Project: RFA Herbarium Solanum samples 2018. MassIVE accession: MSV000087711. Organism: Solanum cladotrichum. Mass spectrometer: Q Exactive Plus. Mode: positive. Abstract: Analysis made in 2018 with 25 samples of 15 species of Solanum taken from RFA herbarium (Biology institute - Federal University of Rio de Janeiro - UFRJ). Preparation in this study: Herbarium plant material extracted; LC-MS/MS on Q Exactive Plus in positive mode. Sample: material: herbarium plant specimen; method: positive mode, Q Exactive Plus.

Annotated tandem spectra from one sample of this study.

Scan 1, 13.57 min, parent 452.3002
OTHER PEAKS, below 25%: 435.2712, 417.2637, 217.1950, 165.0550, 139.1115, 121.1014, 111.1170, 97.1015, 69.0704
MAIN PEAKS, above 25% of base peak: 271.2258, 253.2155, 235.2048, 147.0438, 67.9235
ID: Ion formula C25H42NO6+; adduct and structure open.
Peak assignments: 69.0704 C5H9+; 97.1015 C7H13+; 111.1170 C8H15+; 121.1014 C9H13+; 139.1115 C9H15O+; 147.0438 C9H7O2+; 165.0550 C9H9O3+; 217.1950 C16H25+; 235.2048 C16H27O+; 253.2155 C16H29O2+ loss of C9H13NO4; 271.2258 C16H31O3+ loss of C9H11NO3; 417.2637 C25H37O5+ loss of H2O + NH3

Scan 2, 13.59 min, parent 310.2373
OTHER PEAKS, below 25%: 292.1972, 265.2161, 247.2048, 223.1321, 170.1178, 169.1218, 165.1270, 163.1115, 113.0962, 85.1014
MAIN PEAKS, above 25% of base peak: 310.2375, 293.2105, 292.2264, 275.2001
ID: Ion formula C18H32NO3+; adduct and structure open.
Peak assignments: 85.1014 C6H13+; 113.0962 C7H13O+ loss of C11H19NO2; 163.1115 C11H15O+ loss of C7H17NO2; 165.1270 C11H17O+ loss of C7H15NO2; 169.1218 C10H17O2+ loss of C8H15NO; 170.1178 C9H16NO2+ loss of C9H16O; 223.1321 C13H19O3+ loss of C5H13N; 247.2048 C17H27O+ loss of CH5NO2; 265.2161 C17H29O2+ loss of CH3NO; 275.2001 C18H27O2+ loss of H2O + NH3; 292.2264 C18H30NO2+ loss of H2O; 293.2105 C18H29O3+ loss of NH3; 310.2375 precursor

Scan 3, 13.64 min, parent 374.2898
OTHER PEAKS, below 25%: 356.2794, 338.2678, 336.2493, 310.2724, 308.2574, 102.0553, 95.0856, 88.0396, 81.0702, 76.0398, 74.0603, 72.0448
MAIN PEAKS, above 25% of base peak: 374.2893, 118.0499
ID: Likely formula C20H39NO5 ([M+H]+, ion C20H40NO5+).
Peak assignments: 72.0448 C3H6NO+; 74.0603 C3H8NO+; 76.0398 C2H6NO2+; 88.0396 C3H6NO2+; 95.0856 C7H11+; 118.0499 C4H8NO3+; 338.2678 C20H36NO3+ loss of 2 H2O; 356.2794 C20H38NO4+ loss of H2O; 374.2893 precursor

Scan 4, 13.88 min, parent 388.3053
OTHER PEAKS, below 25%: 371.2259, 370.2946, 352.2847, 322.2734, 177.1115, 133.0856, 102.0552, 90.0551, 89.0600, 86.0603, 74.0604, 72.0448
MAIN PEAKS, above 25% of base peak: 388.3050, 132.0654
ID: Ion formula C21H42NO5+; adduct and structure open.
Peak assignments: 72.0448 C3H6NO+; 74.0604 C3H8NO+; 86.0603 C4H8NO+; 90.0551 C3H8NO2+; 102.0552 C4H8NO2+; 132.0654 C5H10NO3+; 322.2734 C20H36NO2+ loss of CH6O3; 352.2847 C21H38NO3+ loss of 2 H2O; 370.2946 C21H40NO4+ loss of H2O; 388.3050 precursor

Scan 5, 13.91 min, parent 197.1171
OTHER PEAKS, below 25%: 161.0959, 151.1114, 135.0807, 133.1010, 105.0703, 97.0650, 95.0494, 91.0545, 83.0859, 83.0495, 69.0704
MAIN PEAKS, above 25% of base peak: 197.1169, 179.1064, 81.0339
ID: Likely formula C11H16O3 ([M+H]+, ion C11H17O3+).
Peak assignments: 69.0704 C5H9+ loss of C6H8O3; 81.0339 C5H5O+ loss of C6H12O2; 83.0495 C5H7O+ loss of C6H10O2; 83.0859 C6H11+ loss of C5H6O3; 91.0545 C7H7+ loss of C4H10O3; 95.0494 C6H7O+ loss of C5H10O2; 97.0650 C6H9O+ loss of C5H8O2; 133.1010 C10H13+ loss of CH2O2 + H2O; 151.1114 C10H15O+ loss of CH2O2; 161.0959 C11H13O+ loss of 2 H2O; 179.1064 C11H15O2+ loss of H2O; 197.1169 precursor
Possible structures for C11H16O3 [M+H]+ (probability): 7-(furan-2-yl)heptanoic acid, O=C(O)CCCCCCc1ccco1 (in silico): 15%; none of these: 85%

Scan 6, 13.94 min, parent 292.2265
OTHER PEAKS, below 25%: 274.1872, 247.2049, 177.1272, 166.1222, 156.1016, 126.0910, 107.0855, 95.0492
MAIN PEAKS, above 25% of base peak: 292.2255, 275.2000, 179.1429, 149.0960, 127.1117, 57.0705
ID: Best ion formula, uncertain: C18H30NO2+.
Peak assignments: 57.0705 C4H9+; 95.0492 C6H7O+ loss of C12H23NO; 107.0855 C8H11+ loss of C10H19NO2; 126.0910 C7H12NO+ loss of C11H18O; 127.1117 C8H15O+ loss of C10H15NO; 149.0960 C10H13O+ loss of C8H17NO; 156.1016 C8H14NO2+ loss of C10H16; 166.1222 C10H16NO+ loss of C8H14O; 177.1272 C12H17O+ loss of C6H13NO; 179.1429 C12H19O+ loss of C6H11NO; 247.2049 C17H27O+ loss of CH3NO; 275.2000 C18H27O2+ loss of NH3; 292.2255 precursor

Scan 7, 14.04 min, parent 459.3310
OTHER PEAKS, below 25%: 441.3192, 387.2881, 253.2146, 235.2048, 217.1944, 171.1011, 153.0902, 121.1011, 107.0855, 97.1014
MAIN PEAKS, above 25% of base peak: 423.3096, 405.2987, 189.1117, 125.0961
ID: Likely formula C25H46O7 ([M+H]+, ion C25H47O7+). Class: Fatty Acyls.
Peak assignments: 97.1014 C7H13+; 107.0855 C8H11+; 121.1011 C9H13+; 125.0961 C8H13O+; 153.0902 C9H13O2+; 171.1011 C9H15O3+; 189.1117 C9H17O4+; 217.1944 C16H25+; 235.2048 C16H27O+; 387.2881 C25H39O3+ loss of H8O4; 405.2987 C25H41O4+ loss of 3 H2O; 423.3096 C25H43O5+ loss of 2 H2O

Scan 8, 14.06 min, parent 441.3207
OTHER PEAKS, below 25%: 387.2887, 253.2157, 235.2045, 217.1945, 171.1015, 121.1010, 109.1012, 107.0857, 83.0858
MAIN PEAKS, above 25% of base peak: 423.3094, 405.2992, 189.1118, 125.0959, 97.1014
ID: Ion formula C25H45O6+; adduct and structure open.
Peak assignments: 83.0858 C6H11+; 97.1014 C7H13+; 107.0857 C8H11+; 109.1012 C8H13+; 121.1010 C9H13+; 125.0959 C8H13O+; 171.1015 C9H15O3+; 189.1118 C9H17O4+; 217.1945 C16H25+; 253.2157 C16H29O2+ loss of C9H16O4; 387.2887 C25H39O3+ loss of 3 H2O; 405.2992 C25H41O4+ loss of 2 H2O; 423.3094 C25H43O5+ loss of H2O

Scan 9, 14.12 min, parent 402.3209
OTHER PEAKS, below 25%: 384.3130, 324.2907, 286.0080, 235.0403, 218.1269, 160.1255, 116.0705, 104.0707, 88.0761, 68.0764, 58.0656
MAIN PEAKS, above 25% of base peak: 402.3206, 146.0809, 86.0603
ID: Ion formula C22H44NO5+; adduct and structure open.
Peak assignments: 58.0656 C3H8N+; 86.0603 C4H8NO+; 88.0761 C4H10NO+; 104.0707 C4H10NO2+; 116.0705 C5H10NO2+; 146.0809 C6H12NO3+; 402.3206 precursor

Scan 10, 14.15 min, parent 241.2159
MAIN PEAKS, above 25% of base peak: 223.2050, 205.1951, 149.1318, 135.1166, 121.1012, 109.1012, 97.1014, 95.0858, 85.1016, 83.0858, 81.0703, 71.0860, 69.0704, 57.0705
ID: Ion formula C15H29O2+; adduct and structure open.
Peak assignments: 57.0705 C4H9+ loss of C11H20O2; 69.0704 C5H9+ loss of C10H20O2; 71.0860 C5H11+ loss of C10H18O2; 81.0703 C6H9+ loss of C9H20O2; 83.0858 C6H11+ loss of C9H18O2; 85.1016 C6H13+ loss of C9H16O2; 95.0858 C7H11+ loss of C8H18O2; 97.1014 C7H13+ loss of C8H16O2; 109.1012 C8H13+ loss of C7H16O2; 121.1012 C9H13+ loss of C6H16O2; 205.1951 C15H25+ loss of 2 H2O; 223.2050 C15H27O+ loss of H2O

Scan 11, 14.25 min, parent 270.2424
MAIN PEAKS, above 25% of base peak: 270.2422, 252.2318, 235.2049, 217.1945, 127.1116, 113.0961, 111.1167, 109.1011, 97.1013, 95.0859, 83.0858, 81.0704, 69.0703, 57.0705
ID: Ion formula C16H32NO2+; adduct and structure open.
Peak assignments: 57.0705 C4H9+; 69.0703 C5H9+; 81.0704 C6H9+ loss of C10H23NO2; 83.0858 C6H11+ loss of C10H21NO2; 95.0859 C7H11+ loss of C9H21NO2; 97.1013 C7H13+ loss of C9H19NO2; 109.1011 C8H13+ loss of C8H19NO2; 111.1167 C8H15+ loss of C8H17NO2; 113.0961 C7H13O+ loss of C9H19NO; 127.1116 C8H15O+ loss of C8H17NO; 217.1945 C16H25+ loss of 2 H2O + NH3; 235.2049 C16H27O+ loss of H2O + NH3; 252.2318 C16H30NO+ loss of H2O; 270.2422 precursor

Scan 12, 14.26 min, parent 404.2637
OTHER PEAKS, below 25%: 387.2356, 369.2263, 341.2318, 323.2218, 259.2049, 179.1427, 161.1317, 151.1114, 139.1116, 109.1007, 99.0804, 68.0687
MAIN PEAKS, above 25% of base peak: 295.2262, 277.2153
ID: Likely formula C20H34O7 ([M+NH4]+, ion C20H38NO7+).
Peak assignments: 99.0804 C6H11O+; 109.1007 C8H13+; 139.1116 C9H15O+; 151.1114 C10H15O+; 161.1317 C12H17+; 179.1427 C12H19O+; 259.2049 C18H27O+ loss of C2H11NO6; 277.2153 C18H29O2+ loss of C2H9NO5; 295.2262 C18H31O3+ loss of C2H7NO4; 323.2218 C19H31O4+ loss of CH7NO3; 341.2318 C19H33O5+ loss of CH5NO2; 369.2263 C20H33O6+ loss of H2O + NH3

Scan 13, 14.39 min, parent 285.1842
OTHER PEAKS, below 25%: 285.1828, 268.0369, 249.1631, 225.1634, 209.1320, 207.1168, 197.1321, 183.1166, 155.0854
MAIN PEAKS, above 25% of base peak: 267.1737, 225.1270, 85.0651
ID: Ion formula C19H25O2+; adduct and structure open.
Peak assignments: 85.0651 C5H9O+; 207.1168 C16H15+ loss of C3H10O2; 225.1270 C16H17O+ loss of C3H8O; 267.1737 C19H23O+ loss of H2O; 285.1828 precursor

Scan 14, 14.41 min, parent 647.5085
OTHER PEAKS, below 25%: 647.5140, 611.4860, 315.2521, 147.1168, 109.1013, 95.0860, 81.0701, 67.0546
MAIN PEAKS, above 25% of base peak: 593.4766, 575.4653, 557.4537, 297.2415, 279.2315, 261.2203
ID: Best formula C36H70O9 as [M+H]+; not identified further.
Peak assignments: 67.0546 C5H7+; 81.0701 C6H9+; 95.0860 C7H11+; 109.1013 C8H13+; 147.1168 C11H15+; 261.2203 C18H29O+; 279.2315 C18H31O2+; 297.2415 C18H33O3+; 315.2521 C18H35O4+; 575.4653 C36H63O5+ loss of H8O4; 593.4766 C36H65O6+ loss of 3 H2O; 611.4860 C36H67O7+ loss of 2 H2O; 647.5140 precursor

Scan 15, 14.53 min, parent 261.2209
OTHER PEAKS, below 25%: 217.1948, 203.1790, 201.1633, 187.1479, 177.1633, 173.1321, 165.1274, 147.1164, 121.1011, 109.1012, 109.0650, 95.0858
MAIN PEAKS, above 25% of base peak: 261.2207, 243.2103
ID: Ion formula C18H29O+; adduct and structure open.
Peak assignments: 95.0858 C7H11+ loss of C11H18O; 109.0650 C7H9O+ loss of C11H20; 109.1012 C8H13+ loss of C10H16O; 121.1011 C9H13+ loss of C9H16O; 147.1164 C11H15+ loss of C7H14O; 165.1274 C11H17O+ loss of C7H12; 173.1321 C13H17+ loss of C5H12O; 177.1633 C13H21+ loss of C5H8O; 187.1479 C14H19+ loss of C4H10O; 201.1633 C15H21+ loss of C3H8O; 203.1790 C15H23+ loss of C3H6O; 217.1948 C16H25+ loss of C2H4O; 243.2103 C18H27+ loss of H2O; 261.2207 precursor

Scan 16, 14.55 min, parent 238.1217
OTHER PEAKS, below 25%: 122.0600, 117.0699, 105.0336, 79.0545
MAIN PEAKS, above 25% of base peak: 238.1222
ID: Ion formula C16H16NO+; adduct and structure open. May be an in-source fragment.
Peak assignments: 79.0545 C6H7+ loss of C10H9NO; 105.0336 C7H5O+ loss of C9H11N; 117.0699 C9H9+ loss of C7H7NO; 122.0600 C7H8NO+ loss of C9H8; 238.1222 precursor

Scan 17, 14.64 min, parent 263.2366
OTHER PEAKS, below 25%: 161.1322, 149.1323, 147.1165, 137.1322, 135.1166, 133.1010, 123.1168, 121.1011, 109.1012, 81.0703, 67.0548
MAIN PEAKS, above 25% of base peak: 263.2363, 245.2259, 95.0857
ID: Ion formula C18H31O+; adduct and structure open. Class: Fatty Acyls.
Peak assignments: 67.0548 C5H7+ loss of C13H24O; 81.0703 C6H9+ loss of C12H22O; 95.0857 C7H11+ loss of C11H20O; 109.1012 C8H13+ loss of C10H18O; 121.1011 C9H13+ loss of C9H18O; 123.1168 C9H15+ loss of C9H16O; 133.1010 C10H13+ loss of C8H18O; 135.1166 C10H15+ loss of C8H16O; 137.1322 C10H17+ loss of C8H14O; 147.1165 C11H15+ loss of C7H16O; 149.1323 C11H17+ loss of C7H14O; 161.1322 C12H17+ loss of C6H14O; 245.2259 C18H29+ loss of H2O; 263.2363 precursor

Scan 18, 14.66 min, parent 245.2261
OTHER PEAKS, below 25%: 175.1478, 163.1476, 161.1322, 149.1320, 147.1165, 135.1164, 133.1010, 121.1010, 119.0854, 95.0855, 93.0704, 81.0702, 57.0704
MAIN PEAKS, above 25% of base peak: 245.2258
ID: Ion formula C18H29+; adduct and structure open. Co-elutes with 17, which gives this ion as a fragment: possibly formed in the source.
Peak assignments: 57.0704 C4H9+ loss of C14H20; 81.0702 C6H9+ loss of C12H20; 93.0704 C7H9+ loss of C11H20; 95.0855 C7H11+ loss of C11H18; 119.0854 C9H11+ loss of C9H18; 121.1010 C9H13+ loss of C9H16; 133.1010 C10H13+ loss of C8H16; 135.1164 C10H15+ loss of C8H14; 147.1165 C11H15+ loss of C7H14; 149.1320 C11H17+ loss of C7H12; 161.1322 C12H17+ loss of C6H12; 163.1476 C12H19+ loss of C6H10; 175.1478 C13H19+ loss of C5H10; 245.2258 precursor

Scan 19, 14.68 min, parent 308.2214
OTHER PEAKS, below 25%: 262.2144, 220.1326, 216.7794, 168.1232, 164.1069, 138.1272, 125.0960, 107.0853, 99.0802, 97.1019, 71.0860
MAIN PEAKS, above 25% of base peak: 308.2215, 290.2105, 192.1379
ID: Likely formula C18H29NO3 ([M+H]+, ion C18H30NO3+).
Peak assignments: 71.0860 C5H11+; 97.1019 C7H13+; 99.0802 C6H11O+; 107.0853 C8H11+; 125.0960 C8H13O+ loss of C10H17NO2; 138.1272 C9H16N+ loss of C9H14O3; 164.1069 C10H14NO+ loss of C8H16O2; 192.1379 C12H18NO+ loss of C6H12O2; 220.1326 C13H18NO2+ loss of C5H12O; 290.2105 C18H28NO2+ loss of H2O; 308.2215 precursor
Possible structures for C18H29NO3 [M+H]+ (probability): CCCCCc1ccc(C(=O)CCCCCCCC(=O)O)[nH]1 (in silico): 18%; none of these: 82%

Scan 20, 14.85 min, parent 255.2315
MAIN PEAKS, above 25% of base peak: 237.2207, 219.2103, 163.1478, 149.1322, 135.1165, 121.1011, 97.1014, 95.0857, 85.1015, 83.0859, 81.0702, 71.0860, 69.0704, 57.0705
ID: Ion formula C16H31O2+; adduct and structure open. Class: Fatty Acyls.
Peak assignments: 57.0705 C4H9+ loss of C12H22O2; 69.0704 C5H9+ loss of C11H22O2; 71.0860 C5H11+ loss of C11H20O2; 81.0702 C6H9+ loss of C10H22O2; 83.0859 C6H11+ loss of C10H20O2; 85.1015 C6H13+ loss of C10H18O2; 95.0857 C7H11+ loss of C9H20O2; 97.1014 C7H13+ loss of C9H18O2; 121.1011 C9H13+ loss of C7H18O2; 135.1165 C10H15+ loss of C6H16O2; 219.2103 C16H27+ loss of 2 H2O; 237.2207 C16H29O+ loss of H2O

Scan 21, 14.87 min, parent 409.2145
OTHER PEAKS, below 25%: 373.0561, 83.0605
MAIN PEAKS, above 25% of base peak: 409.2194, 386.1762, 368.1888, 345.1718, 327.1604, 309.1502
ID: No confident match or formula.

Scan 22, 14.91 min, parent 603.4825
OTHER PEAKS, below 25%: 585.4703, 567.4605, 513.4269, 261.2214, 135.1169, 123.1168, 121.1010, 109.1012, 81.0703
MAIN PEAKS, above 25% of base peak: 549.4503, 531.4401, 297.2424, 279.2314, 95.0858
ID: Likely formula C34H66O8 ([M+H]+, ion C34H67O8+).
Peak assignments: 81.0703 C6H9+; 95.0858 C7H11+; 109.1012 C8H13+; 121.1010 C9H13+; 123.1168 C9H15+; 135.1169 C10H15+; 261.2214 C18H29O+; 279.2314 C18H31O2+; 297.2424 C18H33O3+; 531.4401 C34H59O4+ loss of H8O4; 549.4503 C34H61O5+ loss of 3 H2O; 567.4605 C34H63O6+ loss of 2 H2O

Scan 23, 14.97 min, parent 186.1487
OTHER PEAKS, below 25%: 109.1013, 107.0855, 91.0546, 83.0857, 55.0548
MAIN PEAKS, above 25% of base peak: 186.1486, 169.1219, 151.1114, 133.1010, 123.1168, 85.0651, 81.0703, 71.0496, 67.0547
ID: Ion formula C10H20NO2+; adduct and structure open.
Peak assignments: 55.0548 C4H7+ loss of C6H13NO2; 67.0547 C5H7+ loss of C5H13NO2; 71.0496 C4H7O+ loss of C6H13NO; 81.0703 C6H9+ loss of C4H11NO2; 83.0857 C6H11+ loss of C4H9NO2; 85.0651 C5H9O+ loss of C5H11NO; 91.0546 C7H7+ loss of C3H13NO2; 107.0855 C8H11+ loss of C2H9NO2; 109.1013 C8H13+ loss of C2H7NO2; 123.1168 C9H15+ loss of CH5NO2; 133.1010 C10H13+ loss of 2 H2O + NH3; 151.1114 C10H15O+ loss of H2O + NH3; 169.1219 C10H17O2+ loss of NH3; 186.1486 precursor

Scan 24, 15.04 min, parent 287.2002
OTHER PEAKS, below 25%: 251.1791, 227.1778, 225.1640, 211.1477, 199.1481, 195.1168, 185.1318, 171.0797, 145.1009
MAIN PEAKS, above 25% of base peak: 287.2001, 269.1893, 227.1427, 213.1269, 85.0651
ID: Likely formula C19H26O2 ([M+H]+, ion C19H27O2+).
Peak assignments: 85.0651 C5H9O+; 145.1009 C11H13+ loss of C8H14O2; 171.0797 C12H11O+ loss of C7H16O; 185.1318 C14H17+ loss of C5H10O2; 213.1269 C15H17O+ loss of C4H10O; 227.1427 C16H19O+ loss of C3H8O; 251.1791 C19H23+ loss of 2 H2O; 269.1893 C19H25O+ loss of H2O; 287.2001 precursor
Possible structures for C19H26O2 [M+H]+ (probability): 19-Nor-4-hydroxyabieta-8,11,13-trien-7-one, CC(C)c1ccc2c(c1)C(=O)CC1C(C)(O)CCCC21C: 15%; none of these: 85%

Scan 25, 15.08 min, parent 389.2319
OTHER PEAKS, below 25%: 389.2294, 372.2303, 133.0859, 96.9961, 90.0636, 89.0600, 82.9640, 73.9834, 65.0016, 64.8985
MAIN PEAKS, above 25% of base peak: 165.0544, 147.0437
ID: Best ion formula, uncertain: C23H33O5+.
Peak assignments: 147.0437 C9H7O2+; 165.0544 C9H9O3+; 389.2294 precursor

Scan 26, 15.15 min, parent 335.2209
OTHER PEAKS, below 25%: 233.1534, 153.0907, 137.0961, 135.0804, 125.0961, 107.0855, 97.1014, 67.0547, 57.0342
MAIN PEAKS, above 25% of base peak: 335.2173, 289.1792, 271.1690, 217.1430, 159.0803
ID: Ion formula C20H31O4+; adduct and structure open.
Peak assignments: 57.0342 C3H5O+; 67.0547 C5H7+; 97.1014 C7H13+; 107.0855 C8H11+; 125.0961 C8H13O+; 135.0804 C9H11O+; 137.0961 C9H13O+ loss of C11H18O3; 153.0907 C9H13O2+ loss of C11H18O2; 159.0803 C11H11O+ loss of C9H20O3; 217.1430 C11H21O4+ loss of C9H10; 233.1534 C15H21O2+ loss of C5H10O2; 271.1690 C18H23O2+ loss of C2H8O2; 289.1792 C18H25O3+ loss of C2H6O

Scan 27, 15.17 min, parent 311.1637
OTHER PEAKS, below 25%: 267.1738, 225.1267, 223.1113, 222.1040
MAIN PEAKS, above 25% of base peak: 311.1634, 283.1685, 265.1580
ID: Ion formula C20H23O3+; adduct and structure open.
Peak assignments: 223.1113 C16H15O+ loss of C4H8O2; 225.1267 C16H17O+ loss of C4H6O2; 265.1580 C19H21O+ loss of CH2O2; 267.1738 C19H23O+ loss of CO2; 283.1685 C19H23O2+ loss of CO; 311.1634 precursor

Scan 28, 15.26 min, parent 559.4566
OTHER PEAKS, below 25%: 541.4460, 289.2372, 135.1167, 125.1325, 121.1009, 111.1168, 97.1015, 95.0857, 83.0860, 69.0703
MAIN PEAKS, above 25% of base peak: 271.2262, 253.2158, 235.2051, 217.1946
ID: Best ion formula, uncertain: C32H63O7+. Another ion of the same compound would help confirm this.
Peak assignments: 69.0703 C5H9+; 83.0860 C6H11+; 95.0857 C7H11+; 97.1015 C7H13+; 111.1168 C8H15+; 121.1009 C9H13+; 125.1325 C9H17+; 135.1167 C10H15+; 217.1946 C16H25+; 235.2051 C16H27O+; 253.2158 C16H29O2+; 271.2262 C16H31O3+; 289.2372 C16H33O4+; 541.4460 C32H61O6+ loss of H2O

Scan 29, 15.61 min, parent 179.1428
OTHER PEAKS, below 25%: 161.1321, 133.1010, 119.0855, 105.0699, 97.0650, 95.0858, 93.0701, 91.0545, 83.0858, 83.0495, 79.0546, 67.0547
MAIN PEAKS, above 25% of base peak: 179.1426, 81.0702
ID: Ion formula C12H19O+; adduct and structure open.
Peak assignments: 67.0547 C5H7+ loss of C7H12O; 79.0546 C6H7+ loss of C6H12O; 81.0702 C6H9+ loss of C6H10O; 83.0495 C5H7O+ loss of C7H12; 83.0858 C6H11+ loss of C6H8O; 91.0545 C7H7+ loss of C5H12O; 93.0701 C7H9+ loss of C5H10O; 95.0858 C7H11+ loss of C5H8O; 97.0650 C6H9O+ loss of C6H10; 105.0699 C8H9+ loss of C4H10O; 119.0855 C9H11+ loss of C3H8O; 133.1010 C10H13+ loss of C2H6O; 161.1321 C12H17+ loss of H2O; 179.1426 precursor

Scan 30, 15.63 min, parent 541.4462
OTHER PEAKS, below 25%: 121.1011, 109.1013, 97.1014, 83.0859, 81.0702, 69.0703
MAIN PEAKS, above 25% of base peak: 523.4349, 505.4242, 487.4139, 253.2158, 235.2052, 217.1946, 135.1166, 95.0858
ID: Ion formula C32H61O6+; adduct and structure open.
Peak assignments: 69.0703 C5H9+; 81.0702 C6H9+; 83.0859 C6H11+; 95.0858 C7H11+; 97.1014 C7H13+; 109.1013 C8H13+; 121.1011 C9H13+; 135.1166 C10H15+; 217.1946 C16H25+; 235.2052 C16H27O+; 253.2158 C16H29O2+; 487.4139 C32H55O3+ loss of 3 H2O; 505.4242 C32H57O4+ loss of 2 H2O; 523.4349 C32H59O5+ loss of H2O

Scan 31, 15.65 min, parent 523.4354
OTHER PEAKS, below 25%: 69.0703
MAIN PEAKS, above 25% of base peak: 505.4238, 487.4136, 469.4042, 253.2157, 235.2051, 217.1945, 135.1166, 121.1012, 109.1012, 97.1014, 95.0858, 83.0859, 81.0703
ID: Ion formula C32H59O5+; adduct and structure open.
Peak assignments: 69.0703 C5H9+; 81.0703 C6H9+; 83.0859 C6H11+; 95.0858 C7H11+; 97.1014 C7H13+; 109.1012 C8H13+; 121.1012 C9H13+; 135.1166 C10H15+; 217.1945 C16H25+; 235.2051 C16H27O+; 253.2157 C16H29O2+; 469.4042 C32H53O2+ loss of 3 H2O; 487.4136 C32H55O3+ loss of 2 H2O; 505.4238 C32H57O4+ loss of H2O

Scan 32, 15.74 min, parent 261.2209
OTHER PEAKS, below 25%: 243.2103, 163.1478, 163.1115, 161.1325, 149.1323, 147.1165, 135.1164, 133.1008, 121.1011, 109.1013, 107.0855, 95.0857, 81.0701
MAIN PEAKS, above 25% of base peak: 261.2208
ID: Ion formula C18H29O+; adduct and structure open.
Peak assignments: 81.0701 C6H9+ loss of C12H20O; 95.0857 C7H11+ loss of C11H18O; 107.0855 C8H11+ loss of C10H18O; 109.1013 C8H13+ loss of C10H16O; 121.1011 C9H13+ loss of C9H16O; 133.1008 C10H13+ loss of C8H16O; 135.1164 C10H15+ loss of C8H14O; 147.1165 C11H15+ loss of C7H14O; 149.1323 C11H17+ loss of C7H12O; 161.1325 C12H17+ loss of C6H12O; 163.1115 C11H15O+ loss of C7H14; 163.1478 C12H19+ loss of C6H10O; 243.2103 C18H27+ loss of H2O; 261.2208 precursor

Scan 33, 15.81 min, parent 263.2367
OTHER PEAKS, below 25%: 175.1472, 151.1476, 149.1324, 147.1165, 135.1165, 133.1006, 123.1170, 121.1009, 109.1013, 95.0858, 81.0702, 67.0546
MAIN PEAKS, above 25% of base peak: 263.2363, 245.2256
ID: Ion formula C18H31O+; adduct and structure open. Class: Fatty Acyls.
Peak assignments: 67.0546 C5H7+ loss of C13H24O; 81.0702 C6H9+ loss of C12H22O; 95.0858 C7H11+ loss of C11H20O; 109.1013 C8H13+ loss of C10H18O; 121.1009 C9H13+ loss of C9H18O; 123.1170 C9H15+ loss of C9H16O; 133.1006 C10H13+ loss of C8H18O; 135.1165 C10H15+ loss of C8H16O; 147.1165 C11H15+ loss of C7H16O; 149.1324 C11H17+ loss of C7H14O; 151.1476 C11H19+ loss of C7H12O; 175.1472 C13H19+ loss of C5H12O; 245.2256 C18H29+ loss of H2O; 263.2363 precursor
